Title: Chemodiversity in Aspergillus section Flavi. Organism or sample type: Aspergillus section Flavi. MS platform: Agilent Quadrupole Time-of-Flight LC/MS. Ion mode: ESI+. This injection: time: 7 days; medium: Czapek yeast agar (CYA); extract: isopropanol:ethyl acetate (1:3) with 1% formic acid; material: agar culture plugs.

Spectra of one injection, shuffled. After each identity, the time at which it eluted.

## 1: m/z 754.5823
{"m_z": [259.2405,276.2686,280.2630,336.2906,376.3209,394.3319,538.4974,544.5109,556.5098,558.5263,574.5195,575.5222,736.5732,737.5759], "RelativeIntensity": [9.4,19.1,13.1,4.3,4.8,9.5,31.8,4.4,60.5,8.7,81.6,4.8,100.0,6.7], "ion": ["C19H31+","C19H34N+","C18H34NO+","C21H38NO2+","C24H42NO2+","C24H44NO3+","","C36H66NO2+","C37H66NO2+","C37H68NO2+","C37H68NO3+","","C43H78NO8+ loss of H2O",""]}
Identity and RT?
[M+H]+ of HexCer 37:3;O3, C43H79NO9. (p = 0.97). Retention time: 14.9 min.

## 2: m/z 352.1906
{"m_z": [57.0706,81.0699,174.0549,182.0832,187.1129,200.0699,204.0664,214.0493,214.0845,216.0659,244.0984,270.1136,334.1786,352.1916], "RelativeIntensity": [23.7,34.8,19.4,17.9,12.3,59.8,21.6,36.2,13.3,57.7,11.9,20.5,19.2,100.0], "ion": ["C4H9+","C6H9+","C10H8NO2+","","","C12H10NO2+","C11H10NO3+","C12H8NO3+","C13H12NO2+","C12H10NO3+","","C16H16NO3+ loss of C6H10","C22H24NO2+ loss of H2O","C22H26NO3+ (precursor)"]}
Which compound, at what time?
Best ion formula, uncertain: C22H26NO3+. (p = 0.78). Retention time: 11.1 min.

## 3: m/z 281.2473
{"m_z": [41.0384,55.0538,57.0691,67.0538,69.0694,81.0693,83.0848,93.0693,95.0860,97.1000,109.1004,133.1008,137.0951,147.1154], "RelativeIntensity": [26.7,35.5,24.4,60.6,89.2,59.6,100.0,23.7,33.2,50.3,71.2,25.1,25.1,29.3], "ion": ["C3H5+","C4H7+","C4H9+","C5H7+","C5H9+","C6H9+","C6H11+","C7H9+","C7H11+","C7H13+","C8H13+","C10H13+","C9H13O+","C11H15+"]}
Identity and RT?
Ion formula C18H33O2+; adduct and structure open. Likely class: Fatty Acyls. (p = 1.00). Retention time: 12.9 min.

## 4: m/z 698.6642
{"m_z": [57.0694,60.0445,86.0600,97.1000,121.0981,162.9988,252.2701,264.2676,282.2795,296.2960,300.2891,387.1764,662.6459,680.6504], "RelativeIntensity": [9.3,100.0,12.7,9.9,8.1,8.2,11.4,33.4,42.4,17.6,15.6,11.8,11.4,21.1], "ion": ["C4H9+","C2H6NO+","C4H8NO+","C7H13+","","","","C18H34N+","C18H36NO+","C19H38NO+","C18H38NO2+","","C43H84NO3+ loss of 2 H2O","C43H86NO4+ loss of H2O"]}
Annotation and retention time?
Ion formula C43H88NO5+; adduct and structure open. Likely class: Sphingolipids. (p = 1.00). Retention time: 16.5 min.

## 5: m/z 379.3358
{"m_z": [57.0693,69.0693,83.0853,123.1162,125.1322,145.1011,159.1163,161.1316,187.1471,199.1472,253.1946,295.2416,309.2575,379.3356], "RelativeIntensity": [36.8,51.6,31.1,7.7,32.9,21.9,9.9,6.3,6.9,7.2,35.7,15.0,16.9,100.0], "ion": ["C4H9+","C5H9+","C6H11+","C9H15+","C9H17+","C11H13+","C12H15+","C12H17+","C14H19+","C15H19+","C19H25+","C22H31+ loss of C6H12","C23H33+ loss of C5H10","C28H43+ (precursor)"]}
Which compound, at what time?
Ion formula C28H43+; adduct and structure open. Likely class: Steroids and steroid derivatives. (p = 1.00). Retention time: 15.0 min.
Possible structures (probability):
- 0.26 Ergosterol, CC(C)C(C)C=CC(C)C1CCC2C3=CC=C4CC(O)CCC4(C)C3CCC21C as [M+H-H2O]+
- 0.08 CC(C)C(C)C=CC(C)C1CCC2C3C(O)C=C4CC(O)CCC4(C)C3CCC12C as [M+H-2H2O]+
- 0.04 CC1=C(C=CC2=CCCC3(C)C2CCC3C(C)C=CC(C)C(C)C)CC(O)CC1 as [M+H-H2O]+
- 0.03 ergosta-7,22-diene-3beta,6beta-diol, CC(C)C(C)C=CC(C)C1CCC2C3=CC(O)C4CC(O)CCC4(C)C3CCC21C as [M+H-2H2O]+
- 0.59 something else

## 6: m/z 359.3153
{"m_z": [41.0380,43.0534,55.0534,57.0328,57.0696,67.0538,69.0702,71.0488,71.0852,81.0690,83.0854,85.1009,95.0849,109.1010], "RelativeIntensity": [6.3,81.8,5.6,5.8,100.0,36.5,8.0,4.6,40.1,17.4,9.6,13.1,26.2,6.8], "ion": ["C3H5+","C3H7+","C4H7+","C3H5O+","C4H9+","C5H7+","C5H9+","C4H7O+","C5H11+","C6H9+","C6H11+","C6H13+","C7H11+","C8H13+"]}
Which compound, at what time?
Ion C21H43O4+, likely [M+H]+ of C21H42O4; structure open. Likely class: Glycerolipids. (p = 0.99). Retention time: 13.5 min.

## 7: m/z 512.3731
{"m_z": [41.0386,57.0698,67.0538,69.0695,71.0849,83.0854,93.0700,107.0855,109.1020,119.0848,125.1323,145.1006,159.1161,199.1469], "RelativeIntensity": [10.7,34.8,6.8,100.0,9.8,36.3,29.9,12.4,11.4,7.6,8.3,10.3,30.5,10.6], "ion": ["C3H5+","C4H9+","C5H7+","C5H9+","C5H11+","C6H11+","C7H9+","C8H11+","C8H13+","C9H11+","C9H17+","C11H13+","C12H15+","C15H19+"]}
Identity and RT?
Ion formula C32H50NO4+; adduct and structure open. Likely class: Steroids and steroid derivatives. (p = 0.96). Retention time: 12.0 min.

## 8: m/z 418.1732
{"m_z": [97.0925,134.0961,201.0975,229.0914,230.0792,257.0879,345.1573,372.1694,373.1530,373.3739,377.1897,390.1778,416.2230,418.1757], "RelativeIntensity": [8.4,24.1,8.4,10.5,15.3,11.7,18.4,60.2,45.4,5.5,4.5,33.5,5.2,100.0], "ion": ["","C9H12N+","","","","C12H14N2NaO3+","","C21H23N3NaO2+ loss of CH2O2","C21H22N2NaO3+ loss of CH3NO","","","C21H25N3NaO3+ loss of CO","","C22H25N3NaO4+ (precursor)"]}
What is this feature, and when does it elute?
Ion C22H25N3NaO4+, likely [M+Na]+ of C22H25N3O4; structure open. Likely class: Carboxylic acids and derivatives. (p = 0.93). Retention time: 11.7 min.

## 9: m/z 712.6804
{"m_z": [60.0445,70.0649,74.0602,81.0703,86.0596,252.2650,264.2713,280.2992,282.2759,292.2990,293.2832,310.3116,328.3207,694.6683], "RelativeIntensity": [45.8,12.0,12.3,12.2,12.2,11.9,11.8,17.4,18.5,49.9,21.8,100.0,31.7,15.4], "ion": ["C2H6NO+","C4H8N+","C3H8NO+","C6H9+","C4H8NO+","","","C19H38N+","","C20H38N+","C20H37O+","C20H40NO+","C20H42NO2+","C44H88NO4+ loss of H2O"]}
Annotation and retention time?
Ion formula C44H90NO5+; adduct and structure open. Likely class: Sphingolipids. (p = 1.00). Retention time: 16.6 min.

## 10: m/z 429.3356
{"m_z": [57.0693,69.0697,83.0846,93.0695,95.0848,125.1325,145.1004,149.1324,175.1503,199.1461,211.1472,283.2413,393.3150,411.3279], "RelativeIntensity": [11.0,100.0,32.0,9.9,11.2,26.4,15.9,13.2,11.3,10.6,10.2,11.5,15.5,20.3], "ion": ["C4H9+","C5H9+","C6H11+","C7H9+","C7H11+","C9H17+","C11H13+","C11H17+","","","C16H19+","C21H31+","C28H41O+ loss of 2 H2O","C28H43O2+ loss of H2O"]}
Which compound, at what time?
Ion formula C28H45O3+; adduct and structure open. (p = 1.00). Retention time: 13.3 min.

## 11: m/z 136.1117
{"m_z": [40.0308,77.0389,78.0458,79.0539,93.0569,93.0931,103.0546,105.8841,106.0658,120.0796,120.1385,121.0880,134.0965,136.1120], "RelativeIntensity": [16.9,3.4,27.3,50.2,52.5,2.3,32.0,2.8,71.8,100.0,2.3,33.0,6.5,5.4], "ion": ["","","C6H6+•","C6H7+ loss of C3H7N","C6H7N+•","","","","C7H8N+ loss of C2H6","C8H10N+ loss of CH4","","C8H11N+•","","C9H14N+ (precursor)"]}
What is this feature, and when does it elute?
Ion formula C9H14N+; adduct and structure open. (p = 1.00). Retention time: 14.0 min.

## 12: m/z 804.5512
{"m_z": [67.0538,81.0694,86.0961,95.0848,109.1011,146.9818,147.1165,263.2365,465.2350,599.5030,621.4848,622.4871,745.4753,804.5499], "RelativeIntensity": [3.0,2.7,32.8,3.5,3.2,100.0,2.5,2.5,2.9,24.8,84.9,3.6,9.6,4.4], "ion": ["","","C5H12N+","","","C2H5NaO4P+","","","","","","","C41H71NaO8P+ loss of C3H9N","C44H80NNaO8P+ (precursor)"]}
Which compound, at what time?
Ion C44H80NNaO8P+, likely [M+Na]+ of C44H80NO8P; structure open. Likely class: Glycerophospholipids. (p = 0.95). Retention time: 15.0 min.

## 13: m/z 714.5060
{"m_z": [44.0487,69.0689,81.0693,83.0847,95.0856,109.1003,121.0999,135.1169,137.1334,149.1328,163.1462,177.1611,237.2202,573.4901], "RelativeIntensity": [52.5,57.6,96.2,42.6,84.2,54.1,68.2,24.5,16.7,27.5,21.8,30.1,50.9,100.0], "ion": ["C2H6N+","C5H9+","C6H9+","C6H11+","C7H11+","C8H13+","C9H13+","C10H15+","","C11H17+","","","C16H29O+","C37H65O4+"]}
Identity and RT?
[M+H]+ of PE 34:3, C39H72NO8P (rule-based lipid annotation). Retention time: 14.8 min.

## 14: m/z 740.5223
{"m_z": [44.0485,67.0531,79.0537,81.0698,95.0850,97.1015,109.1011,121.1009,123.1165,175.1467,263.2371,306.2780,337.2737,599.5037], "RelativeIntensity": [18.2,28.2,15.1,65.1,78.8,23.0,42.3,26.2,30.3,16.0,27.4,23.8,18.2,100.0], "ion": ["C2H6N+","C5H7+","C6H7+","C6H9+","C7H11+","C7H13+","C8H13+","C9H13+","C9H15+","C13H19+","C18H31O+","C20H36NO+","C21H37O3+","C39H67O4+"]}
Which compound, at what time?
Fragments are those of a phosphatidylethanolamine. Mass fits PE 36:4, C41H74NO8P, as [M+H]+. Retention time: 14.9 min.

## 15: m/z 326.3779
{"m_z": [43.0537,44.0487,57.0692,69.0684,71.0832,81.0701,85.1011,143.0671,171.8572,184.2075,186.2208,187.2261,196.9445,326.3799], "RelativeIntensity": [100.0,19.6,28.5,21.9,6.6,18.7,24.6,10.0,23.1,22.6,78.6,33.2,31.1,24.5], "ion": ["C3H7+","C2H6N+","C4H9+","","","","C6H13+","","","","C12H28N+","","","C22H48N+ (precursor)"]}
What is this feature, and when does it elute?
Ion formula C22H48N+; adduct and structure open. Likely class: Organonitrogen compounds. (p = 0.95). Retention time: 11.5 min.

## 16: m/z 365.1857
{"m_z": [120.0800,134.0963,134.1305,144.0776,176.1073,276.1364,365.1854], "RelativeIntensity": [31.0,100.0,2.6,2.1,18.2,2.1,2.7], "ion": ["C8H10N+","C9H12N+","","","C11H14NO+","","C22H25N2O3+ (precursor)"]}
Which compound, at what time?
Ion formula C22H25N2O3+; adduct and structure open. (p = 0.97). Retention time: 11.0 min.

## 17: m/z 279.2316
{"m_z": [67.0539,69.0696,81.0696,95.0849,109.1016,119.0864,121.0989,123.1167,137.1318,151.1492,191.1424,223.1684,261.2198,279.2319], "RelativeIntensity": [19.6,13.8,47.5,44.4,37.7,7.2,9.6,17.3,16.7,7.0,7.2,7.7,8.4,100.0], "ion": ["C5H7+","C5H9+","C6H9+","C7H11+","C8H13+","C9H11+","","C9H15+","C10H17+","","C13H19O+ loss of C5H12O","C14H23O2+ loss of C4H8","C18H29O+ loss of H2O","C18H31O2+ (precursor)"]}
What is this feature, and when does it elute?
Ion formula C18H31O2+; adduct and structure open. Likely class: Fatty Acyls. (p = 1.00). Retention time: 12.4 min.

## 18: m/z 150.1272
{"m_z": [79.0557,79.0796,107.0721,108.0807,108.1025,121.0885,134.0958,135.1047,135.1465,150.1272], "RelativeIntensity": [25.9,2.0,4.7,23.2,3.0,94.0,9.1,100.0,2.8,85.5], "ion": ["","","","C7H10N+ loss of C3H6","","C8H11N+•","C9H12N+ loss of CH4","C9H13N+•","","C10H16N+ (precursor)"]}
Annotation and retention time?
Ion formula C10H16N+; adduct and structure open. (p = 1.00). Retention time: 18.3 min.

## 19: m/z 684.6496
{"m_z": [44.0486,57.0696,60.0438,81.0693,83.0843,135.1175,254.2845,264.2684,265.2516,270.2782,282.2791,300.2890,648.6295,666.6403], "RelativeIntensity": [10.8,13.8,97.2,8.2,8.6,10.0,9.2,31.5,27.3,16.2,100.0,33.8,9.4,10.9], "ion": ["C2H6N+","C4H9+","C2H6NO+","C6H9+","C6H11+","C10H15+","C17H36N+","C18H34N+","C18H33O+","C17H36NO+","C18H36NO+","C18H38NO2+","C42H82NO3+ loss of 2 H2O","C42H84NO4+ loss of H2O"]}
Identity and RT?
Ion formula C42H86NO5+; adduct and structure open. Likely class: Sphingolipids. (p = 1.00). Retention time: 16.4 min.

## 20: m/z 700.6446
{"m_z": [44.0487,57.0690,60.0437,81.0695,83.0852,85.1003,123.1144,252.2679,264.2678,265.2510,282.2785,300.2895,340.2829,682.6334], "RelativeIntensity": [12.2,15.2,83.6,26.8,10.9,13.2,11.1,15.7,61.9,26.7,100.0,44.8,14.5,17.5], "ion": ["C2H6N+","C4H9+","C2H6NO+","C6H9+","C6H11+","C6H13+","","C17H34N+","C18H34N+","C18H33O+","C18H36NO+","C18H38NO2+","C20H38NO3+","C42H84NO5+ loss of H2O"]}
Identity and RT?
Ion formula C42H86NO6+; adduct and structure open. Likely class: Sphingolipids. (p = 0.99). Retention time: 16.2 min.
